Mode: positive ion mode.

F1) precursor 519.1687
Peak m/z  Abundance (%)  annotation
167.0680  3
177.0542  16  C10H9O3+
195.0652  100  C10H11O4+
196.0671  13
-> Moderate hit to 6'-O-beta-D-Glucosylgentiopicroside, C=CC1C2=CCOC(=O)C2=COC1OC1OC(COC2OC(CO)C(O)C(O)C2O)C(O)C(O)C1O; C22H30O14 as [M+H]+. The formula is firmer than the structure. (Organic oxygen compounds > Organooxygen compounds). Observed at 185 s.

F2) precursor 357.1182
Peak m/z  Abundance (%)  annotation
135.0445  8
149.0594  18  C9H9O2+
167.0700  14
177.0542  72  C10H9O3+
178.0572  6
195.0646  100  C10H11O4+
196.0686  8
-> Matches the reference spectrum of Gentiopicroside. Formula C16H20O9, ion [M+H]+, structure C1(OC2OC=C3C(=O)OCC=C3C2C=C)OC(CO)C(O)C(O)C1O. Stereochemistry is not determined. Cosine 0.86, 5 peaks. Observed at 191 s.

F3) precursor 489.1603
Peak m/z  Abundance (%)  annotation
167.0707  3
177.0546  13  C10H9O3+
195.0650  100  C10H11O4+
196.0684  12
-> Ion formula C21H29O13+; adduct and structure open. Confidence 0.99. Observed at 196 s.

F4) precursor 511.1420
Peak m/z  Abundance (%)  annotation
97.0285  1  C5H5O2+
121.0270  5  C5H6NaO2+
137.0602  3  C8H9O2+
139.0389  2  C7H7O3+
147.0463  1
158.9963  2
177.0118  1
177.0554  2  C10H9O3+
179.0685  1  C8H12NaO3+
185.0075  1  C7H5O6+
195.0661  11  C10H11O4+
196.0710  2
217.0480  6  C10H10NaO4+
219.0183  1
229.0659  1
233.0098  1
237.0250  1  C7H9O9+
251.0270  1
261.0297  1
269.0292  3  C11H9O8+
287.0417  2
311.0455  1
317.0841  15  C11H18NaO9+
318.0879  2
379.1058  1
413.0689  1  C15H18NaO12+ (loss of C6H10O)
509.1635  2
511.1425  100  C21H28NaO13+ (precursor)
-> Ion C21H28NaO13+, likely [M+Na]+ of C21H28O13; structure open. Confidence 0.92. Observed at 196 s.

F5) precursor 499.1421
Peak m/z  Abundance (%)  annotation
135.0441  12  C8H7O2+
136.0488  3
137.0593  12  C8H9O2+
185.0424  9  C6H10NaO5+
203.0532  21  C6H12NaO6+
271.0963  6  C16H15O4+
319.0816  4
337.0899  100  C14H18NaO8+
338.0916  21
497.1598  6
499.1426  66  C20H28NaO13+ (precursor)
-> Ion C20H28NaO13+, likely [M+Na]+ of C20H28O13; structure open. Class: Organooxygen compounds. Confidence 0.98. Observed at 206 s.
Chance of each structure for C20H28O13 [M+Na]+: COc1ccc(C(=O)OCC2OC(OC3(CO)OC(CO)C(O)C3O)C(O)C(O)C2O)cc1 (in silico), p=0.16; COc1ccc(C(=O)OC2C(O)C(CO)OC2(CO)OC2OC(CO)C(O)C(O)C2O)cc1, p=0.04; none of these, p=0.80

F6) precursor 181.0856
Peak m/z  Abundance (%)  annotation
89.0389  8  C7H5+ (loss of C3H8O3)
90.0476  13
91.0546  19  C7H7+ (loss of C3H6O3)
92.0607  5
95.0490  8  C6H7O+ (loss of C4H6O2)
105.0432  14
107.0497  21  C7H7O+ (loss of C3H6O2)
108.0528  6
109.0631  9
119.0498  10  C8H7O+ (loss of C2H6O2)
120.0551  13
121.0281  15  C7H5O2+ (loss of C3H8O)
121.0675  7
122.0366  16  C7H6O2+•
123.0426  18
135.0425  8
136.0526  38  C8H8O2+•
137.0589  44  C8H9O2+ (loss of C2H4O)
138.0665  21
148.0518  100  C9H8O2+•
149.0585  11
151.0395  32  C8H7O3+ (loss of C2H6)
165.0546  11  C9H9O3+ (loss of CH4)
166.0580  6
167.0348  11
181.0865  60  C10H13O3+ (precursor)
-> Ion formula C10H13O3+; adduct and structure open. Confidence 1.00. Observed at 209 s.
Chance of each structure for C10H14O4 [M+H-H2O]+: 3,4,5-Trimethoxybenzyl alcohol, COc1cc(CO)cc(OC)c1OC, p=0.16; none of these, p=0.84

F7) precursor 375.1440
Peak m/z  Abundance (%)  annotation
91.0529  4
119.0510  10
131.0500  6  C9H7O+
133.0642  8  C9H9O+
137.0586  13
146.0352  5
147.0433  42  C9H7O2+
148.0457  4
151.0388  6  C8H7O3+
151.0741  5
152.0422  8
154.0631  8
161.0600  29  C10H9O2+
167.0697  8  C9H11O3+
169.0860  5  C9H13O3+
179.0705  67  C10H11O3+
180.0725  8
195.0647  100  C10H11O4+
196.0681  9
237.0202  4
-> Ion formula C20H23O7+; adduct and structure open. Confidence 0.97. Observed at 209 s.

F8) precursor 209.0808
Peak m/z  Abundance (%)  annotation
91.0576  4
103.0539  12  C8H7+
105.0696  6  C8H9+
107.0495  12  C7H7O+
119.0505  4
120.0561  8
121.0661  6
130.0411  4
131.0496  11  C9H7O+ (loss of C2H6O3)
132.0539  4
133.0652  5  C9H9O+ (loss of C2H4O3)
135.0805  15  C9H11O+ (loss of C2H2O3)
147.0442  6  C9H7O2+ (loss of C2H6O2)
148.0511  29  C9H8O2+•
149.0538  7
163.0746  100  C10H11O2+ (loss of CH2O2)
164.0766  9
166.0856  9
176.0463  22  C10H8O3+•
191.0702  79  C11H11O3+ (loss of H2O)
192.0698  3
-> Ion C11H13O4+, likely [M+H]+ of C11H12O4; structure open. Class: Benzopyrans. Confidence 0.99. Observed at 212 s.
Chance of each structure for C11H12O4 [M+H]+: 6-Methoxymellein, COc1cc(O)c2c(c1)CC(C)OC2=O, p=0.06; 8-hydroxy-6-methoxy-5-methyl-3,4-dihydroisochromen-1-one, COc1cc(O)c2c(c1C)CCOC2=O, p=0.04; none of these, p=0.90

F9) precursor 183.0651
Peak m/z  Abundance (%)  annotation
77.0395  7  C6H5+
78.0471  10  C6H6+•
79.0550  6  C6H7+
81.0345  16
92.0261  12  C6H4O+•
93.0335  5  C6H5O+ (loss of C3H6O3)
94.0418  30  C6H6O+•
95.0493  34  C6H7O+ (loss of C3H4O3)
96.0573  48
105.0445  31
107.0116  3
108.0574  74  C7H8O+•
109.0286  61  C6H5O2+ (loss of C3H6O2)
109.0634  14
110.0317  4
121.0290  11  C7H5O2+ (loss of C2H6O2)
122.0360  14  C7H6O2+•
123.0440  21  C7H7O2+ (loss of C2H4O2)
124.0518  100  C7H8O2+•
125.0567  7
135.0541  6
137.0591  4
138.0672  17  C8H10O2+•
139.0751  67  C8H11O2+ (loss of CO2)
140.0788  5
165.0556  30
-> Ion formula C9H11O4+; adduct and structure open. Class: Benzene and substituted derivatives. Confidence 1.00. Observed at 218 s.

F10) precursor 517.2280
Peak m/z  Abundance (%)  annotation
91.0546  3
93.0707  4
95.0858  16  C7H11+
107.0857  15  C8H11+
109.1011  21  C8H13+
119.0857  41  C9H11+
120.0888  5
125.0960  18  C8H13O+
137.0959  100  C9H13O+
138.0992  13
139.0756  6  C8H11O2+
155.1066  24  C9H15O2+
156.1108  3
165.0549  10  C9H9O3+
173.1172  4
183.0650  15  C9H11O4+
-> Ion formula C24H37O12+; adduct and structure open. Confidence 0.98. Observed at 219 s.

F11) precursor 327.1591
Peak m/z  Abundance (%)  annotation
122.0346  3
124.0536  4
131.0498  4
133.0612  4
135.0476  7
137.0604  38  C8H9O2+
139.0758  15  C8H11O2+
145.0256  4
145.0585  5
147.0435  3
149.0587  3
151.0743  5
155.0733  3
163.0387  20  C9H7O3+
163.0733  9
164.0441  3
165.0191  3
165.0542  100  C9H9O3+
166.0585  16
167.0651  4
181.0494  4  C9H9O4+
183.0667  4
-> Ion formula C20H23O4+; adduct and structure open. Confidence 0.97. Observed at 221 s.

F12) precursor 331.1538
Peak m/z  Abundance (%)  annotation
119.0496  12  C8H7O+
129.0702  15  C10H9+
137.0598  100  C8H9O2+
149.0598  12  C9H9O2+
151.0403  8
151.0751  51  C9H11O2+
157.0646  12  C11H9O+
161.0599  20  C10H9O2+
163.0747  14  C10H11O2+
165.0697  12  C13H9+
167.0842  17
181.0649  9  C13H9O+
189.0906  16  C12H13O2+
193.0647  14
193.1010  12  C15H13+
195.0800  34  C14H11O+
210.0671  15  C14H10O2+•
212.0818  8
221.0597  19
221.0960  21  C16H13O+
223.0746  17
224.0814  13
225.0900  30  C15H13O2+
227.1066  41  C15H15O2+
238.0634  11
240.0777  8
241.0855  10  C15H13O3+ (loss of C4H10O2)
253.0857  46  C16H13O3+ (loss of C3H10O2)
253.1220  31  C17H17O2+ (loss of C2H6O3)
254.0905  12
255.1007  24  C16H15O3+ (loss of C3H8O2)
267.1004  15  C17H15O3+ (loss of C2H8O2)
269.0803  15  C16H13O4+ (loss of C3H10O)
270.0864  10
272.1039  12  C16H16O4+•
285.1115  28  C17H17O4+ (loss of C2H6O)
-> Ion formula C19H23O5+; adduct and structure open. Confidence 1.00. Observed at 227 s.

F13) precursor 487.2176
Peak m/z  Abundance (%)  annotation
93.0707  5  C7H9+
95.0863  17  C7H11+
107.0858  14  C8H11+
109.1022  21
119.0849  45  C9H11+
120.0888  5
125.0956  17  C8H13O+
126.0975  4
131.0488  5  C9H7O+
135.0439  13  C8H7O2+
137.0960  100  C9H13O+
138.0996  12
149.0604  10  C9H9O2+
149.0947  3
153.0545  16  C8H9O3+
155.1069  21  C9H15O2+
351.1059  16
352.1093  4
-> Ion formula C23H35O11+; adduct and structure open. Confidence 0.97. Observed at 227 s.

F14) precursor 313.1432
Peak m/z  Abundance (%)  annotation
91.0534  4
103.0541  16  C8H7+
131.0490  100  C9H7O+
132.0527  11
133.0614  3
135.0439  18  C8H7O2+
137.0598  18  C8H9O2+
149.0584  14
151.0403  3
151.0755  12  C9H11O2+
157.0662  5
161.0575  3
175.0745  4
189.0915  7  C12H13O2+
193.1024  3
221.0976  7
253.1235  7
269.0796  4
-> Ion formula C19H21O4+; adduct and structure open. Confidence 1.00. Observed at 228 s.
Chance of each structure for C19H20O4 [M+H]+: COc1cc(C=CCC=Cc2ccc(O)c(OC)c2)ccc1O, p=0.18; none of these, p=0.82

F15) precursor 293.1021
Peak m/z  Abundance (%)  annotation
103.0539  37  C8H7+
131.0486  100  C9H7O+
132.0526  7
135.0439  33  C8H7O2+
141.0184  10  C6H5O4+
149.0587  4  C9H9O2+
151.0722  3
153.0534  5
154.0611  4
-> Ion formula C15H17O6+; adduct and structure open. Confidence 1.00. Observed at 229 s.
Chance of each structure for C15H18O7 [M+H-H2O]+: 1-O-trans-cinnamoyl-beta-D-glucopyranose, O=C(C=Cc1ccccc1)OC1OC(CO)C(O)C(O)C1O, p=0.07; t-Cinnamoyl glucose, O=C(C=Cc1ccccc1)OCC1OC(O)C(O)C(O)C1O, p=0.07; none of these, p=0.86

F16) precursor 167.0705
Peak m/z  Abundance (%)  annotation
65.0398  4
77.0391  8  C6H5+ (loss of C3H6O3)
78.0478  17
79.0554  4
81.0342  23  C5H5O+ (loss of C4H6O2)
92.0256  8
93.0305  4
94.0413  26  C6H6O+•
95.0491  36  C6H7O+ (loss of C3H4O2)
96.0576  55
105.0444  15
108.0569  88  C7H8O+•
109.0282  58  C6H5O2+ (loss of C3H6O)
109.0635  13
123.0441  14  C7H7O2+ (loss of C2H4O)
124.0515  100  C7H8O2+•
125.0591  12  C7H9O2+ (loss of C2H2O)
138.0659  8
139.0748  79  C8H11O2+ (loss of CO)
140.0763  4
-> Ion formula C9H11O3+; adduct and structure open. Class: Benzene and substituted derivatives. Confidence 1.00. Observed at 233 s.

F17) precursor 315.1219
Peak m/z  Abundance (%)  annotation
135.0427  11
137.0631  7
149.0581  7
161.0598  8  C10H9O2+
165.0693  17  C13H9+
166.0758  14
177.0692  7  C14H9+
179.0849  6  C14H11+
193.0662  14
194.0728  63  C14H10O+•
195.0777  14
205.0647  13  C15H9O+
206.0717  9
207.0814  6
209.0957  11  C15H13O+
211.0753  9  C14H11O2+
219.0798  6  C16H11O+ (loss of C2H8O4)
221.0602  22  C15H9O2+ (loss of C3H10O3)
222.0666  49  C15H10O2+•
223.0738  9
224.0805  10
225.0913  14  C15H13O2+ (loss of C3H6O3)
233.0603  9  C16H9O2+ (loss of C2H10O3)
236.0831  7
237.0905  45  C16H13O2+ (loss of C2H6O3)
238.0941  12
239.0700  11  C15H11O3+ (loss of C3H8O2)
250.0595  13
253.0854  11  C16H13O3+ (loss of C2H6O2)
254.0905  9
265.0860  100  C17H13O3+ (loss of CH6O2)
266.0860  17
267.1001  14
282.0882  11  C17H14O4+•
285.1120  11  C17H17O4+ (loss of CH2O)
297.1127  26  C18H17O4+ (loss of H2O)
-> Ion formula C18H19O5+; adduct and structure open. Confidence 1.00. Observed at 234 s.

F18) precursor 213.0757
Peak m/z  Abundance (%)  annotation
93.0336  6  C6H5O+
95.0499  6  C6H7O+
109.0642  5  C7H9O+
111.0437  21  C6H7O2+
123.0448  18  C7H7O2+ (loss of C3H6O3)
124.0513  7
125.0603  7  C7H9O2+ (loss of C3H4O3)
138.0680  23  C8H10O2+•
139.0388  85  C7H7O3+ (loss of C3H6O2)
139.0759  4  C8H11O2+ (loss of C2H2O3)
140.0421  5
152.0458  8
153.0536  6  C8H9O3+ (loss of C2H4O2)
154.0623  100  C8H10O3+•
155.0653  5
169.0835  4
195.0642  5  C10H11O4+ (loss of H2O)
-> [M+H]+ of 3,4,5-Trimethoxybenzoic acid (C10H12O5); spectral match. COc1cc(C(=O)O)cc(OC)c1OC. Observed at 241 s.

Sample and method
Source given for the study: food metagenome
MS platform: maXis
Run details: method: dilution 5x; material: lapacho
Title: GFOP - subsets - Qemistree
Tags: food, global foodomics
Repository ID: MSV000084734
